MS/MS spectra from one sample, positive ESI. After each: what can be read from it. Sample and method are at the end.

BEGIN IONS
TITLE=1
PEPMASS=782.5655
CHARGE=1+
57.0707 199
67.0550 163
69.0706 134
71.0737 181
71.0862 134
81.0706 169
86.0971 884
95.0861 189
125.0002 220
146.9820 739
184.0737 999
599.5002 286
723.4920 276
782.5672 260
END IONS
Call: Assigned ions: 146.9820 C2H5NaO4P+, 95.0861 C7H11+, 86.0971 C5H12N+, 81.0706 C6H9+, 67.0550 C5H7+, 57.0707 C4H9+. Ion formula C42H82NNaO8P+; adduct and structure open. Likely class: Glycerophospholipids. (p = 0.95). Retention time: 4.6 min.

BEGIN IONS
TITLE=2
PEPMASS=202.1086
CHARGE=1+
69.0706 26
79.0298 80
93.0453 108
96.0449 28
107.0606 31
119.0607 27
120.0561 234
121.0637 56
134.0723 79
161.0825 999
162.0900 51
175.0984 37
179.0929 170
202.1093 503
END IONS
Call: Main product ions: 161.0825 C8H9N4+, 120.0561 C6H6N3+. Ion formula C10H12N5+; adduct and structure open. (p = 0.99). Retention time: 4.6 min.

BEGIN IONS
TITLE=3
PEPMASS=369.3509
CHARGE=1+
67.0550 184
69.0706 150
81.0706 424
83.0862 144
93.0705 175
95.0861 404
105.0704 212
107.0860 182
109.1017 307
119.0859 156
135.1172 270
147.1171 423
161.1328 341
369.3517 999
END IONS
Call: Fragment formulas: 147.1171 C11H15+, 81.0706 C6H9+. Ion formula C27H45+; adduct and structure open. Likely class: Steroids and steroid derivatives. (p = 1.00). Retention time: 4.7 min.

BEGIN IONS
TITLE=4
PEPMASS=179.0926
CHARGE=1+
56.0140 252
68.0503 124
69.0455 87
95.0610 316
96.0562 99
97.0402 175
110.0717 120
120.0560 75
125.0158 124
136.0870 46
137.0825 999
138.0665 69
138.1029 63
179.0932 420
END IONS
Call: Fragments: 137.0825 C6H9N4+, 110.0717 C5H8N3+, 97.0402 C4H5N2O+, 95.0610 C5H7N2+, 68.0503 C4H6N+, 56.0140 C2H2NO+. Ion formula C8H11N4O+; adduct and structure open. Likely class: Azoles. (p = 1.00). Retention time: 4.7 min.

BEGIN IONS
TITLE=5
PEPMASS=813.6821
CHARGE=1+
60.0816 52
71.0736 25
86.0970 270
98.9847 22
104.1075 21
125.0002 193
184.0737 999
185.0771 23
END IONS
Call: Fragments are those of a sphingomyelin. Mass fits SM 42:2;O2, C47H93N2O6P, as [M+H]+. Retention time: 4.7 min.

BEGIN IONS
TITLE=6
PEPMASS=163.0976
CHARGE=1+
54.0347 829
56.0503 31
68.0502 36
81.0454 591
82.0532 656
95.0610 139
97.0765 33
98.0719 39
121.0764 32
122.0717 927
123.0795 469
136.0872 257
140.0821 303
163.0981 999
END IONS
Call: Fragment formulas: 136.0872 C7H10N3+, 122.0717 C6H8N3+, 81.0454 C4H5N2+, 54.0347 C3H4N+. Ion formula C8H11N4+; adduct and structure open. (p = 1.00). Retention time: 4.7 min.

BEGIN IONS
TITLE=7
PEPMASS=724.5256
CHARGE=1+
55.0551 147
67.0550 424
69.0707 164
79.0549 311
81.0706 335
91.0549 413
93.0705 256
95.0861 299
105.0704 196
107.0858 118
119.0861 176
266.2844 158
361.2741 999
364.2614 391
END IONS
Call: Fragment formulas: 364.2614 C18H39NO4P+, 361.2741 C23H37O3+, 91.0549 C7H7+, 81.0706 C6H9+, 79.0549 C6H7+, 67.0550 C5H7+. Lipid PE O-36:5 (C41H74NO7P, [M+H]+); chains and positions are not fixed. (p = 0.98). Retention time: 4.7 min.

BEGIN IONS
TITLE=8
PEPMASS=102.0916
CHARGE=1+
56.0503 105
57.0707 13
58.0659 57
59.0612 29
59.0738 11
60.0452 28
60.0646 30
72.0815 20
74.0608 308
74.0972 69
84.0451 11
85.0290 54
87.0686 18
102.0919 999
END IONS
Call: Main product ions: 74.0972 C4H12N+, 74.0608 C3H8NO+, 58.0659 C3H8N+, 56.0503 C3H6N+. Ion formula C5H12NO+; adduct and structure open. Likely class: Carboxylic acids and derivatives. (p = 1.00). Retention time: 4.7 min.

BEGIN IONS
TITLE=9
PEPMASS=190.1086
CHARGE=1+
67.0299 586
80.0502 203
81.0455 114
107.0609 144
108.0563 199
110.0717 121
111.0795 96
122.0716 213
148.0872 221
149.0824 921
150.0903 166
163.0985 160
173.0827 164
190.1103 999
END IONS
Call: Main product ions: 149.0824 C7H9N4+, 148.0872 C8H10N3+, 67.0299 C3H3N2+. Ion formula C9H12N5+; adduct and structure open. (p = 0.99). Retention time: 4.7 min.

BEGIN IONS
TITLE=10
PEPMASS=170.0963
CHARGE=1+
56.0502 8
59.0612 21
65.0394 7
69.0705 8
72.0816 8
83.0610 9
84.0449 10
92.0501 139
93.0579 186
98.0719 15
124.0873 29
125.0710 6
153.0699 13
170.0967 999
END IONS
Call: Peaks explained: 153.0699 C12H9+, 92.0501 C6H6N+, 56.0502 C3H6N+. Ion formula C12H12N+; adduct and structure open. Likely class: Benzene and substituted derivatives. (p = 1.00). Retention time: 4.7 min.

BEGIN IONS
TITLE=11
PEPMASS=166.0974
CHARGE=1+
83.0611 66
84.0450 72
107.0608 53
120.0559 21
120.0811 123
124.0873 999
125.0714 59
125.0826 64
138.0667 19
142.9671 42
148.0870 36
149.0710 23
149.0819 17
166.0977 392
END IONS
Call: Fragments: 125.0714 C6H9N2O+, 124.0873 C6H10N3+, 107.0608 C6H7N2+, 84.0450 C4H6NO+, 83.0611 C4H7N2+. Likely formula C8H11N3O ([M+H]+, ion C8H12N3O+). (p = 0.85). Retention time: 4.7 min.

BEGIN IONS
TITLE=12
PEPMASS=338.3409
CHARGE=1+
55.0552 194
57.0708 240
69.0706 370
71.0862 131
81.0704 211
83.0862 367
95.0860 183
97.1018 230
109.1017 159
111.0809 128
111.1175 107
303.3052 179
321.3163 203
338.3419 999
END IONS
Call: Neutral losses: H3N (ammonia) to 321.3163. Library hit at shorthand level: FA 22:1 amide | C22H43NO | [M+H]+. Double-bond position and branching are not determined. Class: fatty acid amide. Retention time: 4.7 min.

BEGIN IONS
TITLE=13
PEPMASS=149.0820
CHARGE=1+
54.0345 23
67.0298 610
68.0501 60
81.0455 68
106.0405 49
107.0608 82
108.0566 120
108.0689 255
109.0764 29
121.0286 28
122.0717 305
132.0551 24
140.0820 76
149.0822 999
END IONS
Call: Assigned ions: 122.0717 C6H8N3+, 108.0566 C5H6N3+, 107.0608 C6H7N2+, 67.0298 C3H3N2+. Ion formula C7H9N4+; adduct and structure open. (p = 1.00). Retention time: 4.7 min.

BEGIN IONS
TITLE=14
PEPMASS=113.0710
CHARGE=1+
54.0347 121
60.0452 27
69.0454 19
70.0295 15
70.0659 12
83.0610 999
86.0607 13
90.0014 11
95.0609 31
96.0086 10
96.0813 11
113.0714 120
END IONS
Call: Fragments: 83.0610 C4H7N2+, 54.0347 C3H4N+. Ion formula C5H9N2O+; adduct and structure open. (p = 1.00). Retention time: 4.8 min.
Chance of each structure for C5H8N2O [M+H]+: 2H-pyrimidin-1-ylmethanol, OCN1C=CC=NC1: 0.24 | N#CCCN1COC1 (in silico): 0.03 | other: 0.73

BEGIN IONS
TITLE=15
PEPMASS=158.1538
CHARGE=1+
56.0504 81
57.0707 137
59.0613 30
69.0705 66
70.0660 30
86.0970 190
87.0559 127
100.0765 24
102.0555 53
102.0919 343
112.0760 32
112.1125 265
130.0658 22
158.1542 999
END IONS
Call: Likely formula C9H19NO ([M+H]+, ion C9H20NO+). (p = 0.92). Retention time: 4.8 min.

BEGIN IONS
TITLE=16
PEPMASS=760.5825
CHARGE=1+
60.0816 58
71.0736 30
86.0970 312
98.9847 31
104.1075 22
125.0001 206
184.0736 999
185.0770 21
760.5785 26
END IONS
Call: Fragment formulas: 184.0736 C5H15NO4P+, 125.0001 C2H6O4P+, 86.0970 C5H12N+, 60.0816 C3H10N+. Fragments are those of a phosphatidylcholine. Mass fits PC 34:1, C42H82NO8P, as [M+H]+. Only the total of carbons and double bonds is known. Retention time: 4.8 min.

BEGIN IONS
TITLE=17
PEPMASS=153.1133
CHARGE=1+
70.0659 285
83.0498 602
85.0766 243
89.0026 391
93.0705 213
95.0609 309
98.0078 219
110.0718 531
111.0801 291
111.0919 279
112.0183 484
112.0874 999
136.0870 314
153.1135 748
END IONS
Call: Peaks explained: 136.0870 C7H10N3+, 112.0874 C5H10N3+, 110.0718 C5H8N3+, 95.0609 C5H7N2+. Ion formula C7H13N4+; adduct and structure open. (p = 0.94). Retention time: 4.8 min.

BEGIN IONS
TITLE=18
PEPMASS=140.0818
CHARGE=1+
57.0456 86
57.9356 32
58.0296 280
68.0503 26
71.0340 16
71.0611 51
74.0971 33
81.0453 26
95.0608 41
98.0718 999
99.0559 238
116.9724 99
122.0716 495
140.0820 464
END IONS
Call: Main product ions: 122.0716 C6H8N3+, 99.0559 C4H7N2O+, 98.0718 C4H8N3+, 71.0611 C3H7N2+, 58.0296 C2H4NO+, 57.0456 C2H5N2+. Ion formula C6H10N3O+; adduct and structure open. (p = 0.99). Retention time: 4.8 min.

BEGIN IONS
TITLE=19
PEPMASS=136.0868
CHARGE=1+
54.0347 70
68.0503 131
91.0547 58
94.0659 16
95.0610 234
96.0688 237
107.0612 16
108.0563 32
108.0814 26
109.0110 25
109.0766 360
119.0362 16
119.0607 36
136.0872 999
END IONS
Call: Fragments: 109.0766 C6H9N2+, 95.0610 C5H7N2+, 68.0503 C4H6N+. Ion formula C7H10N3+; adduct and structure open. (p = 1.00). Retention time: 4.8 min.

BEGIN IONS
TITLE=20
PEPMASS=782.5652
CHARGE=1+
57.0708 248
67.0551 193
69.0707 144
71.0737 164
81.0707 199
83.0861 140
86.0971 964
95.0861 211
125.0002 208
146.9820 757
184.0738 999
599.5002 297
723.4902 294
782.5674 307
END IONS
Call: Fragments: 146.9820 C2H5NaO4P+, 95.0861 C7H11+, 86.0971 C5H12N+, 81.0707 C6H9+, 67.0551 C5H7+, 57.0708 C4H9+. Ion formula C42H82NNaO8P+; adduct and structure open. Likely class: Glycerophospholipids. (p = 0.95). Retention time: 4.8 min.

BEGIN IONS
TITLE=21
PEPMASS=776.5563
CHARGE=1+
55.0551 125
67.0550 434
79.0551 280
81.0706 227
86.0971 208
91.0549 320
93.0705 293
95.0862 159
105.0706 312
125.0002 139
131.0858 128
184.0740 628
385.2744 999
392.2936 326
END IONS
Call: Assigned ions: 392.2936 C20H43NO4P+, 184.0740 C5H15NO4P+, 91.0549 C7H7+, 67.0550 C5H7+. Ion formula C45H79NO7P+; adduct and structure open. Likely class: Glycerophospholipids. (p = 0.99). Retention time: 4.8 min.

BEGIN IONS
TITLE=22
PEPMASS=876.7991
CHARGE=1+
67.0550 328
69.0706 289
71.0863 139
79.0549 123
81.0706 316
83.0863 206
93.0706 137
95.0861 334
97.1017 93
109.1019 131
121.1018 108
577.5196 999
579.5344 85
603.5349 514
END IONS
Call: triacylglycerol; TG 52:2; C55H102O6; [M+NH4]+. Retention time: 4.8 min.

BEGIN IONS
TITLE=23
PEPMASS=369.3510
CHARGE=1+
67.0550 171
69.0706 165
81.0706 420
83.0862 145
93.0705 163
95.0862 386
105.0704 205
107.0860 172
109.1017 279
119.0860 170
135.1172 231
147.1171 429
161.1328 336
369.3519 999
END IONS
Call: Main product ions: 147.1171 C11H15+, 95.0862 C7H11+, 81.0706 C6H9+. Ion formula C27H45+; adduct and structure open. Likely class: Steroids and steroid derivatives. (p = 1.00). Retention time: 4.8 min.

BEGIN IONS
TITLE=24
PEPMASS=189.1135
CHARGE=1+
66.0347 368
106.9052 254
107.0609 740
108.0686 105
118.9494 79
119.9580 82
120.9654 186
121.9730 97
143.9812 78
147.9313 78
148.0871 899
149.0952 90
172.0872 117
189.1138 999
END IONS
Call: Fragment formulas: 172.0872 C10H10N3+, 148.0871 C8H10N3+, 107.0609 C6H7N2+, 66.0347 C4H4N+. Ion formula C10H13N4+; adduct and structure open. (p = 1.00). Retention time: 4.8 min.

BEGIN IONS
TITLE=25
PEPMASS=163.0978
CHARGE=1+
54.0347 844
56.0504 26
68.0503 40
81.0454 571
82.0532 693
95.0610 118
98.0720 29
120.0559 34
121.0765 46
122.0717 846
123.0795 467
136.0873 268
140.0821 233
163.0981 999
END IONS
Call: Peaks explained: 122.0717 C6H8N3+, 81.0454 C4H5N2+, 54.0347 C3H4N+. Ion formula C8H11N4+; adduct and structure open. (p = 1.00). Retention time: 4.8 min.

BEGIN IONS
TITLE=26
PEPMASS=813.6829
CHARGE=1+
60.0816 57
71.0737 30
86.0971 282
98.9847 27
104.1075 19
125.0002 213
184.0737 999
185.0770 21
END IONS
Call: Fragments: 184.0737 C5H15NO4P+, 86.0971 C5H12N+. Level 3: SM 42:2;O2 | C47H93N2O6P | [M+H]+. Retention time: 4.8 min.

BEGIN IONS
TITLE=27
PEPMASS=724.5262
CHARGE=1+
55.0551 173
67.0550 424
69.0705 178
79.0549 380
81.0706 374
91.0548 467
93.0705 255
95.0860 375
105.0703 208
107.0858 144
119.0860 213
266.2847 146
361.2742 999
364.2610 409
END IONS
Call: Peaks explained: 361.2742 C23H37O3+, 91.0548 C7H7+. Lipid PE O-36:5 (C41H74NO7P, [M+H]+); chains and positions are not fixed. (p = 0.98). Retention time: 4.9 min.

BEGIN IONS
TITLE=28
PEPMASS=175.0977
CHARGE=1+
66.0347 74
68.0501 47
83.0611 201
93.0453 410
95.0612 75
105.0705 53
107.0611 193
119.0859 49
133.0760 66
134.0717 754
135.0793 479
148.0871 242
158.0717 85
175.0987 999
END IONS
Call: Assigned ions: 158.0717 C9H8N3+, 148.0871 C8H10N3+, 134.0717 C7H8N3+, 107.0611 C6H7N2+, 93.0453 C5H5N2+, 83.0611 C4H7N2+. Ion formula C9H11N4+; adduct and structure open. (p = 0.99). Retention time: 4.9 min.

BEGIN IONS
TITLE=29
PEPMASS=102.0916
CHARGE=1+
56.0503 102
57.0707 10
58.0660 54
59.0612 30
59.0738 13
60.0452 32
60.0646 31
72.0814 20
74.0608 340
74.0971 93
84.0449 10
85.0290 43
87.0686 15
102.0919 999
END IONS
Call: Peaks explained: 74.0971 C4H12N+, 74.0608 C3H8NO+, 72.0814 C4H10N+, 60.0452 C2H6NO+, 58.0660 C3H8N+, 56.0503 C3H6N+. Ion formula C5H12NO+; adduct and structure open. Likely class: Carboxylic acids and derivatives. (p = 1.00). Retention time: 4.9 min.

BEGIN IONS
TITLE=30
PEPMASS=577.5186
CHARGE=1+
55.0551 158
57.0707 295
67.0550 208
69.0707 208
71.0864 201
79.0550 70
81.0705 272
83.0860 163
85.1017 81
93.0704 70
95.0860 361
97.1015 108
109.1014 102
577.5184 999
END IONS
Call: Assigned ions: 95.0860 C7H11+, 81.0705 C6H9+, 71.0864 C5H11+, 69.0707 C5H9+, 67.0550 C5H7+, 57.0707 C4H9+. Ion formula C37H69O4+; adduct and structure open. Likely class: Glycerolipids. (p = 1.00). Retention time: 4.9 min.

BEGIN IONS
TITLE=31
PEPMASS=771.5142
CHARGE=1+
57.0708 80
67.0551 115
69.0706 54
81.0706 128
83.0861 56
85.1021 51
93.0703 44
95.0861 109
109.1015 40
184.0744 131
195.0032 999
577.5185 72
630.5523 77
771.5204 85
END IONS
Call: Fragment formulas: 195.0032 C3H9NaO6P+, 81.0706 C6H9+. Likely formula C40H77O10P ([M+Na]+, ion C40H77NaO10P+). Likely class: Glycerophospholipids. (p = 0.93). Retention time: 4.9 min.

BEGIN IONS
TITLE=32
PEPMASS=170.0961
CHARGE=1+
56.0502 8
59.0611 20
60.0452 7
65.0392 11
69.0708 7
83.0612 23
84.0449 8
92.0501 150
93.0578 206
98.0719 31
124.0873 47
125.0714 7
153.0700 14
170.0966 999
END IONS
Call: Ion formula C12H12N+; adduct and structure open. Likely class: Benzene and substituted derivatives. (p = 1.00). Retention time: 4.9 min.

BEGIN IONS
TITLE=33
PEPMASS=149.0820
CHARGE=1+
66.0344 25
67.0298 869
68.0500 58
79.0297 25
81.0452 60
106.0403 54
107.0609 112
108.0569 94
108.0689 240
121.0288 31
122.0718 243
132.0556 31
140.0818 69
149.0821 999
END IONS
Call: Peaks explained: 122.0718 C6H8N3+, 108.0569 C5H6N3+, 107.0609 C6H7N2+, 67.0298 C3H3N2+. Ion formula C7H9N4+; adduct and structure open. (p = 1.00). Retention time: 4.9 min.

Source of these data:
Sample origin: Mus musculus
Instrument: Q Exactive Plus
Latitude and longitude as deposited: 35.19 N, 97.44 W
Health: healthy
Treatment: uninfected control
Method: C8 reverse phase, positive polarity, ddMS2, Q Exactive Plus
Material: plasma
Extract: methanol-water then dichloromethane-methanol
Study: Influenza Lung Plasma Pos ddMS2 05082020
